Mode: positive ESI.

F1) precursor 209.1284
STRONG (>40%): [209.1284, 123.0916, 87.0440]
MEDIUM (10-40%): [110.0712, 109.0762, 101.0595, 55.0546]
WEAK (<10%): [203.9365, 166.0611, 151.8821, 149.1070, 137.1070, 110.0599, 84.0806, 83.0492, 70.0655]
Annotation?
Ion formula C11H17N2O2+; adduct and structure open. It comes off at 0.4 min.
Annotated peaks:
55.0546 C4H7+
70.0655 C4H8N+
83.0492 C5H7O+
84.0806 C5H10N+
87.0440 C4H7O2+
101.0595 C5H9O2+
109.0762 C6H9N2+
110.0599 C6H8NO+ (loss of C5H9NO)
123.0916 C7H11N2+ (loss of C4H6O2)
137.1070 C8H13N2+ (loss of C3H4O2)
149.1070 C9H13N2+ (loss of C2H4O2)
209.1284 C11H17N2O2+ precursor

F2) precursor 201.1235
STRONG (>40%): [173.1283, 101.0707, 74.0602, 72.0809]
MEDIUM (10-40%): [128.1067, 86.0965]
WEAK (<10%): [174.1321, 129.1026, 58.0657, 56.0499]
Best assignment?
Ion formula C9H17N2O3+; adduct and structure open. Class: Carboxylic acids and derivatives. It comes off at 2.1 min.
Annotated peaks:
56.0499 C3H6N+
58.0657 C3H8N+
72.0809 C4H10N+
74.0602 C3H8NO+
86.0965 C5H12N+
101.0707 C4H9N2O+
128.1067 C7H14NO+ (loss of C2H3NO2)
129.1026 C6H13N2O+ (loss of C3H4O2)
173.1283 C8H17N2O2+ (loss of CO)

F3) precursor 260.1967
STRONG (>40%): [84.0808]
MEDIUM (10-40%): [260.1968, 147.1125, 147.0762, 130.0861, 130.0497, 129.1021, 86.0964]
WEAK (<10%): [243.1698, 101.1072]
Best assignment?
H-Lys-Leu-OH, CC(C)CC(NC(=O)C(N)CCCCN)C(=O)O or a close isomer (C12H25N3O3, [M+H]+). Class: Carboxylic acids and derivatives. It comes off at 0.3 min.
Ranked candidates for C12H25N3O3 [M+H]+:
H-Lys-Leu-OH, CC(C)CC(NC(=O)C(N)CCCCN)C(=O)O: 0.45
Lysyl-Isoleucine, CCC(C)C(NC(=O)C(N)CCCCN)C(=O)O: 0.04
something else: 0.51
Annotated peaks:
84.0808 C5H10N+
86.0964 C5H12N+
101.1072 C5H13N2+
129.1021 C6H13N2O+
130.0497 C5H8NO3+
130.0861 C6H12NO2+
147.0762 C5H11N2O3+
147.1125 C6H15N2O2+
243.1698 C12H23N2O3+ (loss of NH3)
260.1968 C12H26N3O3+ precursor

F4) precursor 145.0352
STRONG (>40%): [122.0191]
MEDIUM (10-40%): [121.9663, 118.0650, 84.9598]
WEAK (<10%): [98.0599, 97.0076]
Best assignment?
No confident match or formula. It comes off at 1.0 min.

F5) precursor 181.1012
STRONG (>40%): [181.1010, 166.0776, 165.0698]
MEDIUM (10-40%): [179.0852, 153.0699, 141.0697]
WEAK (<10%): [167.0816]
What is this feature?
Ion formula C14H13+; adduct and structure open. It comes off at 2.0 min.
Annotated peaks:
141.0697 C11H9+ (loss of C3H4)
153.0699 C12H9+ (loss of C2H4)
165.0698 C13H9+ (loss of CH4)
166.0776 C13H10+•
181.1010 C14H13+ precursor

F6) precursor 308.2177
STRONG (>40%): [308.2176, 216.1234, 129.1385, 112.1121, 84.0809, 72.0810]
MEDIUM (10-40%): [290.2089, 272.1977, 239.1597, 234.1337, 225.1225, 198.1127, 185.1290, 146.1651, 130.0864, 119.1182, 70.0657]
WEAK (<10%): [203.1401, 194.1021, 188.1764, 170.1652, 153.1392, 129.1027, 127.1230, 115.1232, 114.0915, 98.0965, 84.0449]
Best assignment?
C13H30N3O5+; most likely C13H29N3O5 as [M+H]+. No structure assigned. Class: Organooxygen compounds. It comes off at 0.3 min.
Annotated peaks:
70.0657 C4H8N+
72.0810 C4H10N+
84.0449 C4H6NO+
84.0809 C5H10N+
98.0965 C6H12N+
112.1121 C7H14N+
114.0915 C6H12NO+
115.1232 C6H15N2+
119.1182 C5H15N2O+
127.1230 C7H15N2+
129.1027 C6H13N2O+
129.1385 C7H17N2+
130.0864 C6H12NO2+
146.1651 C7H20N3+
153.1392 C9H17N2+
170.1652 C9H20N3+
188.1764 C9H22N3O+
194.1021 C7H16NO5+
198.1127 C10H16NO3+
216.1234 C10H18NO4+ (loss of C3H12N2O)
234.1337 C10H20NO5+ (loss of C3H10N2)
239.1597 C9H23N2O5+ (loss of C4H7N)
272.1977 C13H26N3O3+ (loss of 2 H2O)
308.2176 C13H30N3O5+ precursor

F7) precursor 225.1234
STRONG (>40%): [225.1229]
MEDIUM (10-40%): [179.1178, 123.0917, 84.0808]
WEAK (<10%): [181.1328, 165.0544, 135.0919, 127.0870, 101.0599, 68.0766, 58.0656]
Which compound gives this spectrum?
Ion formula C11H17N2O3+; adduct and structure open. It comes off at 0.4 min.
Ranked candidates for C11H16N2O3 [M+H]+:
2-(piperidine-2-carbonylamino)pent-4-ynoic acid, C#CCC(NC(=O)C1CCCCN1)C(=O)O: 0.12
something else: 0.88
Annotated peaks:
58.0656 C3H8N+
84.0808 C5H10N+
101.0599 C5H9O2+
123.0917 C7H11N2+
127.0870 C6H11N2O+ (loss of C5H6O2)
135.0919 C8H11N2+ (loss of C3H6O3)
165.0544 C9H9O3+ (loss of C2H8N2)
179.1178 C10H15N2O+ (loss of CH2O2)
181.1328 C10H17N2O+ (loss of CO2)
225.1229 C11H17N2O3+ precursor

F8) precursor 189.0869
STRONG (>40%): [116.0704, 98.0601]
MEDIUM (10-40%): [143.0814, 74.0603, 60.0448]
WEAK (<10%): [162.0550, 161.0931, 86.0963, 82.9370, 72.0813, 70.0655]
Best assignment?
Ion formula C7H13N2O4+; adduct and structure open. It comes off at 0.7 min.
Annotated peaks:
60.0448 C2H6NO+
70.0655 C4H8N+
72.0813 C4H10N+
74.0603 C3H8NO+
86.0963 C5H12N+
98.0601 C5H8NO+ (loss of C2H5NO3)
116.0704 C5H10NO2+ (loss of C2H3NO2)
143.0814 C6H11N2O2+ (loss of CH2O2)

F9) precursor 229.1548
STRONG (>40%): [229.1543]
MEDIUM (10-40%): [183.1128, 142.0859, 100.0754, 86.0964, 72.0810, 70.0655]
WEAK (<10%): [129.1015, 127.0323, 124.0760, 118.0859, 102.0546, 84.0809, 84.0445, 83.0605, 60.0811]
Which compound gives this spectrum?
Ion formula C11H21N2O3+; adduct and structure open. Class: Carboxylic acids and derivatives. It comes off at 0.4 min.
Annotated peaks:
60.0811 C3H10N+
70.0655 C4H8N+
72.0810 C4H10N+
83.0605 C4H7N2+
84.0445 C4H6NO+
84.0809 C5H10N+
86.0964 C5H12N+
100.0754 C5H10NO+
102.0546 C4H8NO2+
118.0859 C5H12NO2+
124.0760 C7H10NO+
129.1015 C6H13N2O+
142.0859 C7H12NO2+ (loss of C4H9NO)
183.1128 C9H15N2O2+ (loss of C2H6O)
229.1543 C11H21N2O3+ precursor

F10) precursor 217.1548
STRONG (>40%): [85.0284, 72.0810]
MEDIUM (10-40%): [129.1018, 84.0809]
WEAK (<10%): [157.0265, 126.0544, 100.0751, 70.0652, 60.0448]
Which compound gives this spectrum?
C10H21N2O3+; most likely C10H20N2O3 as [M+H]+. No structure assigned. Class: Carboxylic acids and derivatives. It comes off at 0.5 min.
Ranked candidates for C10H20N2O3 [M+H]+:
Valylvaline, CC(C)C(N)C(=O)NC(C(=O)O)C(C)C: 0.18
2-(2-aminopentanoylamino)-3-methylbutanoic acid, CCCC(N)C(=O)NC(C(=O)O)C(C)C: 0.04
something else: 0.78
Annotated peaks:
60.0448 C2H6NO+
70.0652 C4H8N+
72.0810 C4H10N+
84.0809 C5H10N+
85.0284 C4H5O2+
100.0751 C5H10NO+
129.1018 C6H13N2O+ (loss of C4H8O2)

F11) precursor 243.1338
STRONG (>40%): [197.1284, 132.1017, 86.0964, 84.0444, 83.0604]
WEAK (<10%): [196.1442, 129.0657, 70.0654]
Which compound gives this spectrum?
Ion formula C11H19N2O4+; adduct and structure open. Class: Carboxylic acids and derivatives. It comes off at 0.6 min.
Annotated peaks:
70.0654 C4H8N+
83.0604 C4H7N2+
84.0444 C4H6NO+
86.0964 C5H12N+
129.0657 C5H9N2O2+
132.1017 C6H14NO2+
197.1284 C10H17N2O2+ (loss of CH2O2)

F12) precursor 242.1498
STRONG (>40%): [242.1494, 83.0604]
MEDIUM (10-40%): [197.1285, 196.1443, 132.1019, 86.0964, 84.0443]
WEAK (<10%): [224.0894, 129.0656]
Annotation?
Ion formula C11H20N3O3+; adduct and structure open. Class: Carboxylic acids and derivatives. It comes off at 0.6 min.
Ranked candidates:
Gln-Leu, CC(C)CC(NC(=O)C(N)CCC(N)=O)C(=O)O as [M+H-H2O]+: 0.08
CC(C)CC1NC(=O)C(CCC(N)=O)NC1=O as [M+H]+: 0.06
Gln-Ile, CCC(C)C(NC(=O)C(N)CCC(N)=O)C(=O)O as [M+H-H2O]+: 0.03
something else: 0.83
Annotated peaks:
83.0604 C4H7N2+
84.0443 C4H6NO+
86.0964 C5H12N+
129.0656 C5H9N2O2+
132.1019 C6H14NO2+
196.1443 C10H18N3O+ (loss of CH2O2)
197.1285 C10H17N2O2+ (loss of CH3NO)
242.1494 C11H20N3O3+ precursor

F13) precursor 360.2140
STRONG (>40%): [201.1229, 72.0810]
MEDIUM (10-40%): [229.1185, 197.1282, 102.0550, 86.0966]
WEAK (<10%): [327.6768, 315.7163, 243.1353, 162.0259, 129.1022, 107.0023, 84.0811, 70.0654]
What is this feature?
C16H30N3O6+; most likely C16H29N3O6 as [M+H]+. No structure assigned. It comes off at 2.4 min.
Annotated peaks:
70.0654 C4H8N+
72.0810 C4H10N+
84.0811 C5H10N+
86.0966 C5H12N+
102.0550 C4H8NO2+
129.1022 C6H13N2O+
197.1282 C10H17N2O2+
201.1229 C9H17N2O3+
229.1185 C10H17N2O4+

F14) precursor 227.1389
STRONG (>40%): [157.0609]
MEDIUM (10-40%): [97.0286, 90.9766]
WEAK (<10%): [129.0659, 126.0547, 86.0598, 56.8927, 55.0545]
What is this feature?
C11H19N2O3+; most likely C11H18N2O3 as [M+H]+. No structure assigned. Class: Azolidines. It comes off at 0.9 min.
Ranked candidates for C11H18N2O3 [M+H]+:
pentobarbital, CCCC(C)C1(CC)C(=O)NC(=O)NC1=O: 0.30
5-ethyl-5-pentan-3-yl-1,3-diazinane-2,4,6-trione, CCC(CC)C1(CC)C(=O)NC(=O)NC1=O: 0.07
Amobarbital, CCC1(CCC(C)C)C(=O)N=C(O)NC1=O: 0.04
5-ethyl-5-(2-methylbutan-2-yl)-1,3-diazinane-2,4,6-trione, CCC(C)(C)C1(CC)C(=O)NC(=O)NC1=O: 0.03
something else: 0.56
Annotated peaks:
55.0545 C4H7+
86.0598 C4H8NO+
97.0286 C5H5O2+
126.0547 C6H8NO2+
129.0659 C5H9N2O2+ (loss of C6H10O)
157.0609 C6H9N2O3+ (loss of C5H10)

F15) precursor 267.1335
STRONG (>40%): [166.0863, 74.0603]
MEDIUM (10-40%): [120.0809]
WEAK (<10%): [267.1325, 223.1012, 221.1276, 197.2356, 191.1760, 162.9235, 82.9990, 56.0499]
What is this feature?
C13H18N2O4, seen as [M+H]+. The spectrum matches H-Thr-Phe-OH, CC(O)C(N)C(=O)NC(Cc1ccccc1)C(=O)O (MSI level 2). Compound class: Organic acids and derivatives / Carboxylic acids and derivatives. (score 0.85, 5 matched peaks). It comes off at 0.9 min.
Annotated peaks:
56.0499 C3H6N+
74.0603 C3H8NO+
120.0809 C8H10N+ phenylalanine immonium
166.0863 C9H12NO2+
221.1276 C12H17N2O2+ (loss of CH2O2)
267.1325 C13H19N2O4+ precursor

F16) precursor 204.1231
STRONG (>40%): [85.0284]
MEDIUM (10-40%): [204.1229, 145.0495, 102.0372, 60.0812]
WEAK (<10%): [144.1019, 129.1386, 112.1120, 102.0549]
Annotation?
C9H18NO4, seen as [M]+. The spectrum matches Acetylcarnitine, CC(=O)OC(CC(=O)O)C[N+](C)(C)C (MSI level 2). In shorthand, CAR 2:0. Compound class: Lipids and lipid-like molecules > Fatty Acyls. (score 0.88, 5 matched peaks). It comes off at 0.3 min.
Annotated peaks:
60.0812 C3H10N+ protonated trimethylamine
85.0284 C4H5O2+ acylcarnitine marker
144.1019 C7H14NO2+ (loss of C2H4O2)
145.0495 C6H9O4+ (loss of C3H9N)
204.1229 C9H18NO4+ precursor

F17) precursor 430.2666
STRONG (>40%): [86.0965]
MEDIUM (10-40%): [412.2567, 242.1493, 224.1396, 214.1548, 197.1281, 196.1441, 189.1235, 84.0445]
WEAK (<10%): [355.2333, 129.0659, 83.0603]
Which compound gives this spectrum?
C19H36N5O6+; most likely C19H35N5O6 as [M+H]+. No structure assigned. Class: Polypeptides. It comes off at 2.4 min.
Ranked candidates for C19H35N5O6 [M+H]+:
CC(C)CC(NC(=O)C(N)CCC(N)=O)C(=O)NC(CC(C)C)C(=O)NCC(=O)O: 0.17
something else: 0.83
Annotated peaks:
83.0603 C4H7N2+
84.0445 C4H6NO+
86.0965 C5H12N+
129.0659 C5H9N2O2+
189.1235 C8H17N2O3+
196.1441 C10H18N3O+
197.1281 C10H17N2O2+
214.1548 C10H20N3O2+
224.1396 C11H18N3O2+
242.1493 C11H20N3O3+
355.2333 C17H31N4O4+ (loss of C2H5NO2)
412.2567 C19H34N5O5+ (loss of H2O)

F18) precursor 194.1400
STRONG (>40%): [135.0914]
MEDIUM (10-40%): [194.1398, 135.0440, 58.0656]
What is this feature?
C9H16N5+; most likely C9H15N5 as [M+H]+. No structure assigned. It comes off at 0.6 min.
Annotated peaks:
58.0656 C3H8N+
135.0914 C8H11N2+ (loss of CH5N3)
194.1398 C9H16N5+ precursor

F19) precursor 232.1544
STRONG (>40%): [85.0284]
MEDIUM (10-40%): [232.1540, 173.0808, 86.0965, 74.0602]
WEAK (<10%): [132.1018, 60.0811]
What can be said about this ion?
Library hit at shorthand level: CAR 4:0 | C11H22NO4 | [M]+. (acylcarnitine). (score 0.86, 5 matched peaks). It comes off at 0.7 min.
Annotated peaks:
60.0811 C3H10N+
85.0284 C4H5O2+
173.0808 C8H13O4+ (loss of C3H9N)
232.1540 C11H22NO4+ precursor

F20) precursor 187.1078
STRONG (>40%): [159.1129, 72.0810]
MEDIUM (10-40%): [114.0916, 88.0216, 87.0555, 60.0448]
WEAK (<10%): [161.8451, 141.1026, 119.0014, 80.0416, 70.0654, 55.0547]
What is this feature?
Ion formula C8H15N2O3+; adduct and structure open. Class: Carboxylic acids and derivatives. It comes off at 2.1 min.
Ranked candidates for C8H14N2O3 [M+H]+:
3-(hydroxymethyl)-6-propan-2-ylpiperazine-2,5-dione, CC(C)C1NC(=O)C(CO)NC1=O: 0.33
something else: 0.67
Annotated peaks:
55.0547 C4H7+
60.0448 C2H6NO+
70.0654 C4H8N+
72.0810 C4H10N+
87.0555 C3H7N2O+
114.0916 C6H12NO+ (loss of C2H3NO2)
141.1026 C7H13N2O+ (loss of CH2O2)
159.1129 C7H15N2O2+ (loss of CO)

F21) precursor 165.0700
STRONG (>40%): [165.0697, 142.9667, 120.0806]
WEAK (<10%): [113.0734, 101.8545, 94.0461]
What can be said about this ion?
Unknown. It comes off at 2.0 min.

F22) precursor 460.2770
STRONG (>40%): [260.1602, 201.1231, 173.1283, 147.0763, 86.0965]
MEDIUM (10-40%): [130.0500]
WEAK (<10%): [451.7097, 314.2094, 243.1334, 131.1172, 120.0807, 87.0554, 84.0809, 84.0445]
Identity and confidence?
C20H38N5O7+; most likely C20H37N5O7 as [M+H]+. No structure assigned. It comes off at 2.3 min.
Annotated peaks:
84.0445 C4H6NO+
84.0809 C5H10N+
86.0965 C5H12N+
87.0554 C3H7N2O+
120.0807 C8H10N+
130.0500 C5H8NO3+
131.1172 C6H15N2O+
147.0763 C5H11N2O3+
173.1283 C8H17N2O2+
201.1231 C9H17N2O3+
243.1334 C11H19N2O4+
260.1602 C11H22N3O4+

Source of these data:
Sample origin: Rattus
MS platform: Q Exactive
Preparation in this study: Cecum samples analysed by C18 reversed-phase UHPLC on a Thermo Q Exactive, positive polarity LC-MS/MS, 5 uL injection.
Material: cecum
Method: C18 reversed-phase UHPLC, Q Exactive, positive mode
Data set: SEED - Rat Cecum
Keywords: SEED, CMI, rat, cecum
Accession: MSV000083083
